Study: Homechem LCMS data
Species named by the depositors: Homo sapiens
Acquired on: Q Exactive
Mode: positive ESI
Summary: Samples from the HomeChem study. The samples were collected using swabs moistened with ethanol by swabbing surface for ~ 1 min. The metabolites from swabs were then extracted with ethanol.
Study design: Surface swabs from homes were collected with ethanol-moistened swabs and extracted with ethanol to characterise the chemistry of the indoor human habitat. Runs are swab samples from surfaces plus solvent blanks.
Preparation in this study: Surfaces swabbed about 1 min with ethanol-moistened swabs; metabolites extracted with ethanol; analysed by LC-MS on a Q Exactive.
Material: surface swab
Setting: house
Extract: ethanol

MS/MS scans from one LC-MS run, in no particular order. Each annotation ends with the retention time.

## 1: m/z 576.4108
m/z 125.096, Int. 100
m/z 399.274, Int. 74 C22H39O6+ loss of C8H19NO3
m/z 97.101, Int. 61 C7H13+
m/z 415.269, Int. 52 C22H39O7+ loss of C8H19NO2
m/z 343.248, Int. 51 C19H35O5+
m/z 201.149, Int. 49 C11H21O3+
m/z 217.143, Int. 46 C11H21O4+
m/z 127.111, Int. 32 C8H15O+
m/z 153.090, Int. 30 C9H13O2+
m/z 107.086, Int. 27 C8H11+
C30H58NO9+; most likely C30H54O9 as [M+NH4]+. No structure assigned. It comes off at 7.2 min.

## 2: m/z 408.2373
m/z 149.023, Int. 100 C8H5O3+
m/z 113.060, Int. 44 C6H9O2+
m/z 89.060, Int. 17
m/z 241.216, Int. 14 C15H29O2+ loss of C7H5NO4
m/z 83.049, Int. 7 C5H7O+
m/z 85.065, Int. 6 C5H9O+
m/z 136.079, Int. 5
Ion formula C22H34NO6+; adduct and structure open. It comes off at 6.3 min.

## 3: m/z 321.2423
m/z 151.112, Int. 100 C10H15O+ loss of C10H18O2
m/z 321.242, Int. 93 C20H33O3+ precursor
m/z 95.049, Int. 69 C6H7O+
m/z 275.201, Int. 56 C18H27O2+ loss of C2H6O
m/z 81.070, Int. 42 C6H9+
m/z 95.085, Int. 38 C7H11+
m/z 109.101, Int. 30 C8H13+
m/z 125.096, Int. 27
m/z 149.096, Int. 24 C10H13O+ loss of C10H20O2
m/z 93.070, Int. 24 C7H9+
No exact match. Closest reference: FA 18:3;O2 ([M+H-H2O]+ 293.2111), shifted by +28.0313 (+C2H4). That gives C20H33O3+. Probably C2H4 more (chain two carbons longer, or two methyls); the site is not known. The scaffold is a hypothesis. It comes off at 7.1 min.

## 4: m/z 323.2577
m/z 305.247, Int. 100 C20H33O2+ loss of H2O
m/z 323.258, Int. 93 C20H35O3+ precursor
m/z 81.070, Int. 55 C6H9+
m/z 95.085, Int. 54 C7H11+
m/z 109.101, Int. 36 C8H13+
m/z 93.070, Int. 35 C7H9+
m/z 107.086, Int. 32 C8H11+
m/z 109.065, Int. 28 C7H9O+
m/z 135.117, Int. 26 C10H15+ loss of C10H20O3
m/z 121.101, Int. 25
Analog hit: FA 18:3;O2 | [M+H-H2O]+ | delta +30.0470 | +C2H6. That gives C20H35O3+. The scaffold is a hypothesis. It comes off at 6.1 min.

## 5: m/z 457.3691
m/z 275.163, Int. 100 C17H23O3+ loss of C13H26
m/z 439.356, Int. 98 C30H47O2+ loss of H2O
m/z 299.200, Int. 78 C20H27O2+ loss of C10H22O
m/z 173.096, Int. 72 C12H13O+
m/z 145.101, Int. 63 C11H13+
m/z 253.194, Int. 61 C19H25+
m/z 109.101, Int. 59 C8H13+
m/z 215.143, Int. 58 C15H19O+
m/z 95.085, Int. 57 C7H11+
m/z 107.085, Int. 55 C8H11+
Ion formula C30H49O3+; adduct and structure open. It comes off at 7.1 min.

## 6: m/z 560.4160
m/z 525.379, Int. 100 C30H53O7+ loss of H2O + NH3
m/z 125.096, Int. 69
m/z 273.169, Int. 64 C14H25O5+
m/z 97.101, Int. 56 C7H13+
m/z 189.112, Int. 42 C9H17O4+
m/z 227.128, Int. 41 C12H19O4+
m/z 327.253, Int. 40 C19H35O4+
m/z 95.086, Int. 34 C7H11+
m/z 217.143, Int. 33 C11H21O4+
m/z 271.227, Int. 31 C16H31O3+
C30H58NO8+; most likely C30H54O8 as [M+NH4]+. No structure assigned. Class: Glycerolipids. It comes off at 7.3 min.

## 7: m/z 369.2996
m/z 323.258, Int. 100 C20H35O3+ loss of C2H6O
m/z 305.247, Int. 94 C20H33O2+ loss of C2H8O2
m/z 95.085, Int. 23 C7H11+
m/z 111.044, Int. 18 C6H7O2+
m/z 129.055, Int. 17 C6H9O3+
m/z 81.070, Int. 15 C6H9+
m/z 369.298, Int. 15 C22H41O4+ precursor
m/z 121.101, Int. 15
m/z 109.101, Int. 14 C8H13+
m/z 95.049, Int. 14 C6H7O+
Ion formula C22H41O4+; adduct and structure open. It comes off at 7.2 min.

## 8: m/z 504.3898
m/z 469.352, Int. 100 C27H49O6+ loss of H2O + NH3
m/z 213.112, Int. 96 C11H17O4+
m/z 83.086, Int. 65 C6H11+
m/z 313.274, Int. 58 C19H37O3+ loss of C8H17NO4
m/z 175.097, Int. 55 C8H15O4+
m/z 231.123, Int. 34 C11H19O5+
m/z 111.080, Int. 32 C7H11O+
m/z 157.086, Int. 29 C8H13O3+
m/z 109.101, Int. 15 C8H13+
m/z 95.085, Int. 12 C7H11+
Ion formula C27H54NO7+; adduct and structure open. Class: Glycerolipids. It comes off at 7.6 min.
